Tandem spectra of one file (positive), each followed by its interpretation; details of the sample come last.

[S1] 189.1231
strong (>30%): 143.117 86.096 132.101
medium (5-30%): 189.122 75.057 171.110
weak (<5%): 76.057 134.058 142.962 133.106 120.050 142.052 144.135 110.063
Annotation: C8H17N2O3+; most likely C8H16N2O3 as [M+H]+. No structure assigned. Class: Carboxylic acids and derivatives. It comes off at 0.6 min.
Peak assignments: m/z 86.096 C5H12N+; m/z 132.101 C6H14NO2+ loss of C2H3NO; m/z 143.117 C7H15N2O+ loss of CH2O2; m/z 189.122 C8H17N2O3+ precursor
Chance of each structure for C8H16N2O3 [M+H]+: 0.15 Gly-Ile, CCC(C)C(NC(=O)CN)C(=O)O; 0.12 Gly-Leu, CC(C)CC(NC(=O)CN)C(=O)O; 0.73 none of these

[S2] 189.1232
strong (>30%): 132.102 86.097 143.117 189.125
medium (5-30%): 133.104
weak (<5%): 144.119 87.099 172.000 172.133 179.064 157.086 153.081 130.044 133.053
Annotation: C8H17N2O3+; most likely C8H16N2O3 as [M+H]+. No structure assigned. Class: Carboxylic acids and derivatives. It comes off at 0.6 min.
Peak assignments: m/z 86.097 C5H12N+; m/z 132.102 C6H14NO2+ loss of C2H3NO; m/z 143.117 C7H15N2O+ loss of CH2O2; m/z 189.125 C8H17N2O3+ precursor
Chance of each structure for C8H16N2O3 [M+H]+: 0.15 Gly-Ile, CCC(C)C(NC(=O)CN)C(=O)O; 0.12 Gly-Leu, CC(C)CC(NC(=O)CN)C(=O)O; 0.73 none of these

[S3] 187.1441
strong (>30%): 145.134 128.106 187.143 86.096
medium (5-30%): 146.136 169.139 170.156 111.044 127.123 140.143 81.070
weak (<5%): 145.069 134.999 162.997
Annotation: C9H18N2O2, seen as [M+H]+; assigned to N-(5-acetamidopentyl)acetamide, CC(=O)NCCCCCNC(C)=O. It comes off at 0.8 min.
Peak assignments: m/z 81.070 C6H9+; m/z 86.096 C5H12N+; m/z 127.123 C7H15N2+ loss of C2H4O2; m/z 128.106 C7H14NO+ (*CCCCCNC(C)=O); m/z 145.134 C7H17N2O+ loss of C2H2O; m/z 187.143 C9H19N2O2+ precursor
Chance of each structure for C9H18N2O2 [M+H]+: 0.96 N-(5-acetamidopentyl)acetamide, CC(=O)NCCCCCNC(C)=O; 0.04 none of these

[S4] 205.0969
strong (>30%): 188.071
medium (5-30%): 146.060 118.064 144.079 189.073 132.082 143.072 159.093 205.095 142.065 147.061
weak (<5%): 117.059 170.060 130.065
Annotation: Putatively Tryptophan (C11H12N2O2, [M+H]+): NC(Cc1c[nH]c2ccccc12)C(=O)O. Compound class: Indoles and derivatives. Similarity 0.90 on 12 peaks. It comes off at 0.9 min.
Peak assignments: m/z 118.064 C8H8N+ (*c1c[nH]c2ccccc12); m/z 130.065 C9H8N+ indolylmethyl (quinolinium); m/z 132.082 C9H10N+ (*Cc1c[nH]c2ccccc12); m/z 142.065 C10H8N+ loss of CH5NO2; m/z 146.060 C9H8NO+ loss of C2H5NO; m/z 170.060 C11H8NO+ loss of H2O + NH3; m/z 188.071 C11H10NO2+ loss of NH3; m/z 205.095 C11H13N2O2+ precursor

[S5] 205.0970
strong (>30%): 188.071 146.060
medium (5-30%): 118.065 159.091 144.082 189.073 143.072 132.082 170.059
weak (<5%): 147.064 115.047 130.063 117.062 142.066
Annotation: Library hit: Tryptophan; C11H12N2O2; [M+H]+; NC(Cc1c[nH]c2ccccc12)C(=O)O. Alternative with the same formula: O=C(O)CNCc1c[nH]c2ccccc12. (Indoles and derivatives). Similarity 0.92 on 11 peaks. It comes off at 0.9 min.
Peak assignments: m/z 118.065 C8H8N+ loss of C3H5NO2; m/z 142.066 C10H8N+ loss of CH5NO2; m/z 146.060 C9H8NO+ loss of C2H5NO; m/z 159.091 C10H11N2+ loss of CH2O2; m/z 170.059 C11H8NO+ loss of H2O + NH3; m/z 188.071 C11H10NO2+ loss of NH3

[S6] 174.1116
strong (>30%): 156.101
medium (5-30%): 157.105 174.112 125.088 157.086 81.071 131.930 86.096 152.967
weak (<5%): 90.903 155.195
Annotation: C8H16NO3+; most likely C8H15NO3 as [M+H]+. No structure assigned. It comes off at 1.2 min.
Peak assignments: m/z 86.096 C5H12N+ loss of C3H4O3; m/z 156.101 C8H14NO2+ loss of H2O; m/z 157.086 C8H13O3+ loss of NH3; m/z 174.112 C8H16NO3+ precursor
Chance of each structure for C8H15NO3 [M+H]+: 0.30 swainsonine, OC1CN2CCCC(O)C2C1O; 0.70 none of these

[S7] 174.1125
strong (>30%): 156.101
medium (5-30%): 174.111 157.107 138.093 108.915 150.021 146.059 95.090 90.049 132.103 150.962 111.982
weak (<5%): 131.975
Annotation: C8H16NO3+; most likely C8H15NO3 as [M+H]+. No structure assigned. It comes off at 1.2 min.
Peak assignments: m/z 156.101 C8H14NO2+ loss of H2O; m/z 174.111 C8H16NO3+ precursor
Chance of each structure for C8H15NO3 [M+H]+: 0.33 swainsonine, OC1CN2CCCC(O)C2C1O; 0.07 1-(hydroxymethyl)-2,3,5,6,7,8-hexahydropyrrolizine-1,2-diol, OCC1(O)C(O)CN2CCCC21; 0.05 1,2,3,5,6,7,8,8a-octahydroindolizine-1,6,7-triol, OC1CC2C(O)CCN2CC1O; 0.55 none of these

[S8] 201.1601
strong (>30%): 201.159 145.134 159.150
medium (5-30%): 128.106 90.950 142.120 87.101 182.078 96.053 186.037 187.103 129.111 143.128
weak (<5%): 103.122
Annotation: C10H21N2O2+; most likely C10H20N2O2 as [M+H]+. No structure assigned. It comes off at 1.4 min.
Peak assignments: m/z 145.134 C7H17N2O+ loss of C3H4O; m/z 159.150 C8H19N2O+ loss of C2H2O; m/z 201.159 C10H21N2O2+ precursor
Chance of each structure for C10H20N2O2 [M+H]+: 0.18 CCC(=O)NCCCCCNC(C)=O (in silico); 0.06 N-[4-(propanoylamino)butyl]propanamide, CCC(=O)NCCCCNC(=O)CC; 0.76 none of these

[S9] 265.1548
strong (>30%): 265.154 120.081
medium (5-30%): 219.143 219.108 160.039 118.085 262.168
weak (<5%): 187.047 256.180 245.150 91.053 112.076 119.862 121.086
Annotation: C14H21N2O3+; most likely C14H20N2O3 as [M+H]+. No structure assigned. Class: Carboxylic acids and derivatives. It comes off at 1.5 min.
Peak assignments: m/z 91.053 C7H7+; m/z 112.076 C6H10NO+; m/z 118.085 C5H12NO2+; m/z 120.081 C8H10N+; m/z 265.154 C14H21N2O3+ precursor

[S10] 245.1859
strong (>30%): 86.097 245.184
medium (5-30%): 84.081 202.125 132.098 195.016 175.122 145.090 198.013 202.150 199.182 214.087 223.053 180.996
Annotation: C12H25N2O3+; most likely C12H24N2O3 as [M+H]+. No structure assigned. Class: Carboxylic acids and derivatives. It comes off at 1.6 min.
Peak assignments: m/z 84.081 C5H10N+; m/z 86.097 C5H12N+; m/z 175.122 C11H15N2+ loss of CH10O3; m/z 245.184 C12H25N2O3+ precursor
Chance of each structure for C12H24N2O3 [M+H]+: 0.17 Leucylleucine, CC(C)CC(N)C(=O)NC(CC(C)C)C(=O)O; 0.12 H-Leu-Ile-OH, CCC(C)C(NC(=O)C(N)CC(C)C)C(=O)O; 0.07 H-Ile-Leu-OH, CCC(C)C(N)C(=O)NC(CC(C)C)C(=O)O; 0.64 none of these

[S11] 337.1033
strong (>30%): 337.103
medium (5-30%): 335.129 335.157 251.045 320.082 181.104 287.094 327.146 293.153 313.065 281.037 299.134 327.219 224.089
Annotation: No annotation. It comes off at 1.8 min.

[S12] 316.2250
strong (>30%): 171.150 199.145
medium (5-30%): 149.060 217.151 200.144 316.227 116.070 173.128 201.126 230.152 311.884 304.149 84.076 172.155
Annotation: C15H30N3O4+; most likely C15H29N3O4 as [M+H]+. No structure assigned. It comes off at 1.9 min.
Peak assignments: m/z 116.070 C5H10NO2+; m/z 149.060 C9H9O2+; m/z 171.150 C9H19N2O+; m/z 173.128 C8H17N2O2+; m/z 199.145 C10H19N2O2+; m/z 200.144 C14H18N+
Chance of each structure for C15H29N3O4 [M+H]+: 0.46 CC(C)C(N)C(=O)NC(C(=O)NC(C(=O)O)C(C)C)C(C)C; 0.54 none of these

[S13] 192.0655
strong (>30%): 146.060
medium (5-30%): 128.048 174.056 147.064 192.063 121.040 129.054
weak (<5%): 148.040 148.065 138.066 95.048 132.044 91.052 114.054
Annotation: Neutral formula C10H9NO3 ([M+H]+); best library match (2-oxo-2,3-dihydro-1H-indol-3-yl)acetic acid, SMILES c12ccccc1C(CC(=O)O)C(=O)N2. The isomer O=C(O)Cc1c(O)[nH]c2ccccc12 fits about as well. Class: Indoles and derivatives. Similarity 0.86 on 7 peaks. It comes off at 2.3 min.
Peak assignments: m/z 128.048 C9H6N+ loss of CH2O2 + H2O; m/z 132.044 C8H6NO+ loss of C2H4O2; m/z 146.060 C9H8NO+ loss of CH2O2; m/z 192.063 C10H10NO3+ precursor

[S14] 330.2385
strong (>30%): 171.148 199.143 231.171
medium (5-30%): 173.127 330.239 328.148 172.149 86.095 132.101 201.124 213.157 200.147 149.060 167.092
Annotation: C16H32N3O4+; most likely C16H31N3O4 as [M+H]+. No structure assigned. It comes off at 2.4 min.
Peak assignments: m/z 86.095 C5H12N+; m/z 132.101 C6H14NO2+; m/z 149.060 C9H9O2+; m/z 171.148 C9H19N2O+; m/z 173.127 C8H17N2O2+; m/z 199.143 C10H19N2O2+; m/z 201.124 C9H17N2O3+; m/z 231.171 C11H23N2O3+ loss of C5H9NO; m/z 330.239 C16H32N3O4+ precursor
Chance of each structure for C16H31N3O4 [M+H]+: 0.16 Val-Val-Ile, CCC(C)C(NC(=O)C(NC(=O)C(N)C(C)C)C(C)C)C(=O)O; 0.12 Val-Val-Leu, CC(C)CC(NC(=O)C(NC(=O)C(N)C(C)C)C(C)C)C(=O)O; 0.72 none of these

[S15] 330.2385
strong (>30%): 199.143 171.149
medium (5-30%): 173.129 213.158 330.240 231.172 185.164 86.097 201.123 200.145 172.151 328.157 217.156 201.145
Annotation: C16H32N3O4+; most likely C16H31N3O4 as [M+H]+. No structure assigned. It comes off at 2.4 min.
Peak assignments: m/z 86.097 C5H12N+; m/z 171.149 C9H19N2O+; m/z 173.129 C8H17N2O2+; m/z 185.164 C10H21N2O+; m/z 199.143 C10H19N2O2+; m/z 201.123 C9H17N2O3+; m/z 217.156 C10H21N2O3+; m/z 231.172 C11H23N2O3+ loss of C5H9NO; m/z 330.240 C16H32N3O4+ precursor
Chance of each structure for C16H31N3O4 [M+H]+: 0.16 Val-Val-Ile, CCC(C)C(NC(=O)C(NC(=O)C(N)C(C)C)C(C)C)C(=O)O; 0.12 Val-Val-Leu, CC(C)CC(NC(=O)C(NC(=O)C(N)C(C)C)C(C)C)C(=O)O; 0.72 none of these

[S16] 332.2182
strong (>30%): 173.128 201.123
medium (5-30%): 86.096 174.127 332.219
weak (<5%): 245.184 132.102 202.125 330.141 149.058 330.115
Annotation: C15H30N3O5+; most likely C15H29N3O5 as [M+H]+. No structure assigned. Class: Carboxylic acids and derivatives. It comes off at 2.5 min.
Peak assignments: m/z 86.096 C5H12N+; m/z 132.102 C6H14NO2+; m/z 173.128 C8H17N2O2+; m/z 174.127 C12H16N+; m/z 201.123 C9H17N2O3+; m/z 332.219 C15H30N3O5+ precursor
Chance of each structure for C15H29N3O5 [M+H]+: 0.23 Ser-Leu-Leu, CC(C)CC(NC(=O)C(CC(C)C)NC(=O)C(N)CO)C(=O)O; 0.09 Ser-Leu-Ile, CCC(C)C(NC(=O)C(CC(C)C)NC(=O)C(N)CO)C(=O)O; 0.07 Ser-Ile-Leu, CCC(C)C(NC(=O)C(N)CO)C(=O)NC(CC(C)C)C(=O)O; 0.05 Ser-Ile-Ile, CCC(C)C(NC(=O)C(NC(=O)C(N)CO)C(C)CC)C(=O)O; 0.56 none of these

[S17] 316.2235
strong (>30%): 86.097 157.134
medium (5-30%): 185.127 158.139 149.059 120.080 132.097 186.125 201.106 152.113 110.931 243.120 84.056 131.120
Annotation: C15H30N3O4+; most likely C15H29N3O4 as [M+H]+. No structure assigned. It comes off at 2.5 min.
Peak assignments: m/z 84.056 C3H6N3+; m/z 86.097 C5H12N+; m/z 120.080 C8H10N+; m/z 149.059 C9H9O2+; m/z 157.134 C8H17N2O+; m/z 185.127 C9H17N2O2+

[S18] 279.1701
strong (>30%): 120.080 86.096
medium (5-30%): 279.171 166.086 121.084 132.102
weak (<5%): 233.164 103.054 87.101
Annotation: C15H22N2O3, seen as [M+H]+. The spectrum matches H-Phe-Leu-OH, CC(C)CC(NC(=O)C(N)Cc1ccccc1)C(=O)O (MSI level 2). Could also be Phenylalanylisoleucine (CCC(C)C(NC(=O)C(N)Cc1ccccc1)C(=O)O). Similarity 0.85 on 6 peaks. It comes off at 2.5 min.
Peak assignments: m/z 86.096 C5H12N+; m/z 103.054 C8H7+; m/z 120.080 C8H10N+; m/z 132.102 C6H14NO2+; m/z 233.164 C14H21N2O+ loss of CH2O2; m/z 279.171 C15H23N2O3+ precursor

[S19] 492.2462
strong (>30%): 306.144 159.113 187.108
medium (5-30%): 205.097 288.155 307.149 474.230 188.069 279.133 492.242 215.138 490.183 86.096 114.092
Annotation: C23H34N5O7+; most likely C23H33N5O7 as [M+H]+. No structure assigned. It comes off at 2.5 min.
Peak assignments: m/z 86.096 C5H12N+; m/z 114.092 C6H12NO+; m/z 159.113 C7H15N2O2+; m/z 187.108 C8H15N2O3+; m/z 188.069 C11H10NO2+; m/z 205.097 C11H13N2O2+; m/z 215.138 C10H19N2O3+; m/z 279.133 C14H19N2O4+; m/z 288.155 C12H22N3O5+; m/z 306.144 C15H20N3O4+; m/z 492.242 C23H34N5O7+ precursor
Chance of each structure for C23H33N5O7 [M+H]+: 0.18 CC(C)C(NC(=O)C(N)CO)C(=O)NC(C(=O)NC(Cc1c[nH]c2ccccc12)C(=O)O)C(C)O (in silico); 0.82 none of these

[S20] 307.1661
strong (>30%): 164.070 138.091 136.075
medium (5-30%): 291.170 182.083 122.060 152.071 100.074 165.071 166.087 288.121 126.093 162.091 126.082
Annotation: Ion formula C16H23N2O4+; adduct and structure open. It comes off at 2.6 min.
Peak assignments: m/z 122.060 C7H8NO+; m/z 136.075 C8H10NO+; m/z 138.091 C8H12NO+; m/z 152.071 C8H10NO2+; m/z 162.091 C10H12NO+; m/z 164.070 C9H10NO2+; m/z 166.087 C9H12NO2+
